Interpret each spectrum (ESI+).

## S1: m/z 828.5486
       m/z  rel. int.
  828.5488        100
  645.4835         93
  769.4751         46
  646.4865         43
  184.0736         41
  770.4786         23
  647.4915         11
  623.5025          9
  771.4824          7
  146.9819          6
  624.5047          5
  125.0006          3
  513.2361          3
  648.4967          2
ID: The ion is C46H80NNaO8P+. Class: Glycerophospholipids. Estimated probability 0.98. It comes off at 13.4 min. Energy setting: 15.
Peak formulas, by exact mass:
  146.9819: C2H5NaO4P+
  769.4751: C43H71NaO8P+
  770.4786: C42H70NNaO8P+
  828.5488: C46H80NNaO8P+ precursor

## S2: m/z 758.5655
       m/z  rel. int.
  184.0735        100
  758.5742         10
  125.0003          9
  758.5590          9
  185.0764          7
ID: Lipid PC 34:2 (C42H80NO8P, [M+H]+); chains and positions are not fixed. Estimated probability 0.97. It comes off at 11.8 min. Energy setting: 15.
Peak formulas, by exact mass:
  125.0003: C2H6O4P+
  184.0735: C5H15NO4P+
  758.5742: C42H81NO8P+ precursor

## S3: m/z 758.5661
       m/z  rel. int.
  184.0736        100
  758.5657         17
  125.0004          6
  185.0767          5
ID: Lipid PC 34:2 (C42H80NO8P, [M+H]+); chains and positions are not fixed. Estimated probability 0.97. It comes off at 13.2 min. Energy setting: 15.
Peak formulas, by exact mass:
  125.0004: C2H6O4P+
  184.0736: C5H15NO4P+
  758.5657: C42H81NO8P+ precursor

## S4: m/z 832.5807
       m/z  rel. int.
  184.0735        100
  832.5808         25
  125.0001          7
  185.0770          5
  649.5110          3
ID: Fragments are those of a phosphatidylcholine. Mass fits PC 40:7, C48H82NO8P, as [M+H]+. Sum composition; the individual chains are not resolved. It comes off at 13.4 min. Energy setting: 15.
Peak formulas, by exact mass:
  125.0001: C2H6O4P+
  184.0735: C5H15NO4P+
  832.5808: C48H83NO8P+ precursor

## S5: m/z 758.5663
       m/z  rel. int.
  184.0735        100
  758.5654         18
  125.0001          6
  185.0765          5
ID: Lipid PC 34:2 (C42H80NO8P, [M+H]+); chains and positions are not fixed. Estimated probability 0.97. It comes off at 12.6 min. Energy setting: 15.
Peak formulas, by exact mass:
  125.0001: C2H6O4P+
  184.0735: C5H15NO4P+
  758.5654: C42H81NO8P+ precursor

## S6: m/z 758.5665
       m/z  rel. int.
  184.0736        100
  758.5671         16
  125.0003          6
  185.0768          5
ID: Lipid PC 34:2 (C42H80NO8P, [M+H]+); chains and positions are not fixed. Estimated probability 0.97. It comes off at 13.8 min. Energy setting: 15.
Peak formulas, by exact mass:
  125.0003: C2H6O4P+
  184.0736: C5H15NO4P+
  758.5671: C42H81NO8P+ precursor

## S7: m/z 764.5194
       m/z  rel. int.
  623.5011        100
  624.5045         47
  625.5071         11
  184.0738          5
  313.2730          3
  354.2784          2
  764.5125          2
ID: PE 38:6, C43H74NO8P, [M+H]+; phosphatidylethanolamine by its class-specific fragments. Only the total of carbons and double bonds is known. It comes off at 13.2 min. Energy setting: 15.

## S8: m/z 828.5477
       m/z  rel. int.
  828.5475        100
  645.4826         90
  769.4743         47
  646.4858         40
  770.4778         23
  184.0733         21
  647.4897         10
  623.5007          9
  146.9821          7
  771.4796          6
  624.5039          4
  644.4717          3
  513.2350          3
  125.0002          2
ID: The ion is C46H80NNaO8P+. Class: Glycerophospholipids. Estimated probability 0.98. It comes off at 14.0 min. Energy setting: 15.
Peak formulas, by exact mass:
  146.9821: C2H5NaO4P+
  769.4743: C43H71NaO8P+
  770.4778: C42H70NNaO8P+
  828.5475: C46H80NNaO8P+ precursor

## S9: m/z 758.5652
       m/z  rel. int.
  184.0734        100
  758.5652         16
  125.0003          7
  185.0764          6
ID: Lipid PC 34:2 (C42H80NO8P, [M+H]+); chains and positions are not fixed. Estimated probability 0.97. It comes off at 12.1 min. Energy setting: 15.
Peak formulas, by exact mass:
  125.0003: C2H6O4P+
  184.0734: C5H15NO4P+
  758.5652: C42H81NO8P+ precursor

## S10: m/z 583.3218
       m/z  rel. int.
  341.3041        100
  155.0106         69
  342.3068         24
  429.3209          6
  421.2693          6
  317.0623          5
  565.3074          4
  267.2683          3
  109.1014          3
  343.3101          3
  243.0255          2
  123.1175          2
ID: Lipid LPI 18:0 (C27H53O12P, [M+H-H2O]+); chains and positions are not fixed. Estimated probability 0.90. It comes off at 12.5 min. Energy setting: 15.
Peak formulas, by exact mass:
  155.0106: C3H8O5P+
  317.0623: C9H18O10P+
  341.3041: C21H41O3+
  421.2693: C21H42O6P+
  429.3209: C24H45O6+

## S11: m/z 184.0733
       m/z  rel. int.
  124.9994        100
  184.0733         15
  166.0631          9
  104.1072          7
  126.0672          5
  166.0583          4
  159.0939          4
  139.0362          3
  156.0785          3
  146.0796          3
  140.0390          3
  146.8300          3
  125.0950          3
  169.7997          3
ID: The ion is C5H15NO4P+. Possibly formed in the source. Estimated probability 0.94. It comes off at 14.1 min. Energy setting: 15.
Peak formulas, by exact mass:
  104.1072: C5H14NO+
  124.9994: C2H6O4P+
  166.0631: C5H13NO3P+
  184.0733: C5H15NO4P+ precursor

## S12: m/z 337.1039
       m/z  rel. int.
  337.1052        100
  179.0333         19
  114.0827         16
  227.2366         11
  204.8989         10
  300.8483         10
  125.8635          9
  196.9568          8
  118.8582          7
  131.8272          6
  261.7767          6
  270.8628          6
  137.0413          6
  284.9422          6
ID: Unassigned. It comes off at 12.2 min. Energy setting: 15.

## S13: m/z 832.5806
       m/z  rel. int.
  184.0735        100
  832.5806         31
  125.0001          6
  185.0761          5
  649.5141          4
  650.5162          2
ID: The ion is C46H84NNaO8P+. Class: Glycerophospholipids. This ion alone may not settle the call. Estimated probability 0.98. It comes off at 14.3 min. Energy setting: 15.

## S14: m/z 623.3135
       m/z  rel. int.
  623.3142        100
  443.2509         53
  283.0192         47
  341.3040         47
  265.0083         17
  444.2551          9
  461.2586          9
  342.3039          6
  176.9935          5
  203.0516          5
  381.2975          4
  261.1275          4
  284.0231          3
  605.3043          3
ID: Lipid LPI 18:0 (C27H53O12P, [M+Na]+); chains and positions are not fixed. Estimated probability 0.90. It comes off at 13.0 min. Energy setting: 15.
Peak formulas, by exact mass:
  203.0516: C6H12NaO6+
  261.1275: C19H17O+
  265.0083: C6H11NaO8P+
  341.3040: C21H41O3+
  443.2509: C21H41NaO6P+
  605.3043: C27H51NaO11P+
  623.3142: C27H53NaO12P+ precursor

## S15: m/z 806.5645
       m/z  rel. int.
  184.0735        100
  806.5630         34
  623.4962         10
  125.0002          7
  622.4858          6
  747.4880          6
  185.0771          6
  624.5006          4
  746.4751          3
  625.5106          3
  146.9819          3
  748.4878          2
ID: Ion C46H81NO8P+, likely [M+H]+ of C46H80NO8P; structure open. Class: Glycerophospholipids. Estimated probability 0.94. It comes off at 13.1 min. Energy setting: 15.
Peak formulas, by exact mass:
  125.0002: C2H6O4P+
  184.0735: C5H15NO4P+
  622.4858: C40H64NO4+
  806.5630: C46H81NO8P+ precursor

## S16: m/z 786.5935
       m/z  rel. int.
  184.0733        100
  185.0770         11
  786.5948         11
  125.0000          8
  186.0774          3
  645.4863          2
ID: The ion is C44H85NO8P+. Class: Glycerophospholipids. Estimated probability 1.00. It comes off at 13.9 min. Energy setting: 15.
Peak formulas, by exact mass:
  125.0000: C2H6O4P+
  184.0733: C5H15NO4P+
  786.5948: C44H85NO8P+ precursor

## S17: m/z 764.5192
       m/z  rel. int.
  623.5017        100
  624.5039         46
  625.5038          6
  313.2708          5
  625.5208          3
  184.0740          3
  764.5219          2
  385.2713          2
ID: [M+H]+ of PE 38:6, C43H74NO8P (rule-based lipid annotation). It comes off at 12.6 min. Energy setting: 15.

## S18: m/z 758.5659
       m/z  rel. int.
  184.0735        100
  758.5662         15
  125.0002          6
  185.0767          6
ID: Lipid PC 34:2 (C42H80NO8P, [M+H]+); chains and positions are not fixed. Estimated probability 0.97. It comes off at 14.1 min. Energy setting: 15.
Peak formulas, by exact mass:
  125.0002: C2H6O4P+
  184.0735: C5H15NO4P+
  758.5662: C42H81NO8P+ precursor

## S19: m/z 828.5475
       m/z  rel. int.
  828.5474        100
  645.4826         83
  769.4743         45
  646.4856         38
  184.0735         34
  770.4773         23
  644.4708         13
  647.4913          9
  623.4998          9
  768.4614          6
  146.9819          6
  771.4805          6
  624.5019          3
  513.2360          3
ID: The ion is C46H80NNaO8P+. Class: Glycerophospholipids. Estimated probability 0.98. It comes off at 14.3 min. Energy setting: 15.
Peak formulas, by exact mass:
  146.9819: C2H5NaO4P+
  769.4743: C43H71NaO8P+
  770.4773: C42H70NNaO8P+
  828.5474: C46H80NNaO8P+ precursor

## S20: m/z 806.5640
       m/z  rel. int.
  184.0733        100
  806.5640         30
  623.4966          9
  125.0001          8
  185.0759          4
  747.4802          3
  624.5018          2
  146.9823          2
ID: Ion C46H81NO8P+, likely [M+H]+ of C46H80NO8P; structure open. Class: Glycerophospholipids. Estimated probability 0.93. It comes off at 12.9 min. Energy setting: 15.
Peak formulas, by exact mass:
  125.0001: C2H6O4P+
  184.0733: C5H15NO4P+
  806.5640: C46H81NO8P+ precursor

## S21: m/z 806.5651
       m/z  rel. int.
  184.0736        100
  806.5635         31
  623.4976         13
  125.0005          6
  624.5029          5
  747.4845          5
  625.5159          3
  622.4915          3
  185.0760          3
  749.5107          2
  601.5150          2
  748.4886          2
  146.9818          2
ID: Ion C46H81NO8P+, likely [M+H]+ of C46H80NO8P; structure open. Class: Glycerophospholipids. Estimated probability 0.94. It comes off at 12.6 min. Energy setting: 15.
Peak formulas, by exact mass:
  125.0005: C2H6O4P+
  184.0736: C5H15NO4P+
  806.5635: C46H81NO8P+ precursor

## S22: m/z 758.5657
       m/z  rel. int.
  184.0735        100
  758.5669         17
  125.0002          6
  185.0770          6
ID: Lipid PC 34:2 (C42H80NO8P, [M+H]+); chains and positions are not fixed. Estimated probability 0.97. It comes off at 12.9 min. Energy setting: 15.
Peak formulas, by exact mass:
  125.0002: C2H6O4P+
  184.0735: C5H15NO4P+
  758.5669: C42H81NO8P+ precursor

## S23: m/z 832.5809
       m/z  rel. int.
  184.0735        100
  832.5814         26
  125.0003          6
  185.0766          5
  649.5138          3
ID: The ion is C46H84NNaO8P+. This ion alone may not settle the call. Estimated probability 0.96. It comes off at 14.0 min. Energy setting: 15.

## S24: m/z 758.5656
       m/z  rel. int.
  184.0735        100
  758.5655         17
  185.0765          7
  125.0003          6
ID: phosphatidylcholine; PC 34:2; C42H80NO8P; [M+H]+. Sum composition; the individual chains are not resolved. It comes off at 12.4 min. Energy setting: 15.
Peak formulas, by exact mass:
  125.0003: C2H6O4P+
  184.0735: C5H15NO4P+
  758.5655: C42H81NO8P+ precursor

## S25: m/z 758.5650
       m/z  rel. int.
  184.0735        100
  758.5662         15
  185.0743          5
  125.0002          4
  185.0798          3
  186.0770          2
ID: Lipid PC 34:2 (C42H80NO8P, [M+H]+); chains and positions are not fixed. Estimated probability 0.97. It comes off at 11.6 min. Energy setting: 15.
Peak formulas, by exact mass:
  125.0002: C2H6O4P+
  184.0735: C5H15NO4P+
  758.5662: C42H81NO8P+ precursor

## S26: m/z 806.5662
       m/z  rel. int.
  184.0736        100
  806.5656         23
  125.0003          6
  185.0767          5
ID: Ion C46H81NO8P+, likely [M+H]+ of C46H80NO8P; structure open. Class: Glycerophospholipids. Estimated probability 0.94. It comes off at 13.4 min. Energy setting: 15.
Peak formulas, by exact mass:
  125.0003: C2H6O4P+
  184.0736: C5H15NO4P+
  806.5656: C46H81NO8P+ precursor

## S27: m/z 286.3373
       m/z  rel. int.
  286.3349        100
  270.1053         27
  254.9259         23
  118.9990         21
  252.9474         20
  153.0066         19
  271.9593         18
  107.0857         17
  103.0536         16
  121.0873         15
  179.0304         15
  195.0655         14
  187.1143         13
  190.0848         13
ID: Not annotated. It comes off at 12.6 min. Energy setting: 15.

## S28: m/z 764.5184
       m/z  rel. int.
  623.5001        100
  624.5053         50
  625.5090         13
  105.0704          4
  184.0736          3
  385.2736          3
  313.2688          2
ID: Level 3: PE 38:6 | C43H74NO8P | [M+H]+. Sum composition; the individual chains are not resolved. It comes off at 12.4 min. Energy setting: 15.

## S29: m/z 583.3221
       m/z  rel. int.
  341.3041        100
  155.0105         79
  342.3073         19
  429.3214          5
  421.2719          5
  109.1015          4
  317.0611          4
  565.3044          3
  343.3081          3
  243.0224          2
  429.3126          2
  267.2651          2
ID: Lipid LPI 18:0 (C27H53O12P, [M+H-H2O]+); chains and positions are not fixed. Estimated probability 0.90. It comes off at 13.1 min. Energy setting: 15.
Peak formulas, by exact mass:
  109.1015: C8H13+
  155.0105: C3H8O5P+
  341.3041: C21H41O3+
  421.2719: C21H42O6P+
  429.3214: C24H45O6+

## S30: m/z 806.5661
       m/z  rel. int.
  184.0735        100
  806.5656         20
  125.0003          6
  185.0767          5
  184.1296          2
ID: Ion C46H81NO8P+, likely [M+H]+ of C46H80NO8P; structure open. Class: Glycerophospholipids. Estimated probability 0.94. It comes off at 14.0 min. Energy setting: 15.
Peak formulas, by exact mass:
  125.0003: C2H6O4P+
  184.0735: C5H15NO4P+
  806.5656: C46H81NO8P+ precursor

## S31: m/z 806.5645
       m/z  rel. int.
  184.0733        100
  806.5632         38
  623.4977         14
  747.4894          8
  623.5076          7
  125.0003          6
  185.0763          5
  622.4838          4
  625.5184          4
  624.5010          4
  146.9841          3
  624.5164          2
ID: Ion C46H81NO8P+, likely [M+H]+ of C46H80NO8P; structure open. Class: Glycerophospholipids. Estimated probability 0.93. It comes off at 12.3 min. Energy setting: 15.
Peak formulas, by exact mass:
  125.0003: C2H6O4P+
  184.0733: C5H15NO4P+
  806.5632: C46H81NO8P+ precursor

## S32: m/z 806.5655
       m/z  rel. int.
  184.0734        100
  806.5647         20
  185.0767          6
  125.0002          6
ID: Ion C46H81NO8P+, likely [M+H]+ of C46H80NO8P; structure open. Estimated probability 0.94. It comes off at 14.3 min. Energy setting: 15.
Peak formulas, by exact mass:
  125.0002: C2H6O4P+
  184.0734: C5H15NO4P+
  806.5647: C46H81NO8P+ precursor

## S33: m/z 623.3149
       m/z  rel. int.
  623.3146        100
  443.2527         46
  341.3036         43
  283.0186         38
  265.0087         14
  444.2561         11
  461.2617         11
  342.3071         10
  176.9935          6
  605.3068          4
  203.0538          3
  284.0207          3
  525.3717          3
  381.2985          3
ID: Lipid LPI 18:0 (C27H53O12P, [M+Na]+); chains and positions are not fixed. Estimated probability 0.91. It comes off at 12.4 min. Energy setting: 15.
Peak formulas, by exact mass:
  283.0186: C6H13NaO9P+
  341.3036: C21H41O3+
  443.2527: C21H41NaO6P+
  461.2617: C21H43NaO7P+
  605.3068: C27H51NaO11P+
  623.3146: C27H53NaO12P+ precursor

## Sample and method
Instrument: Waters SYNAPT G2-S
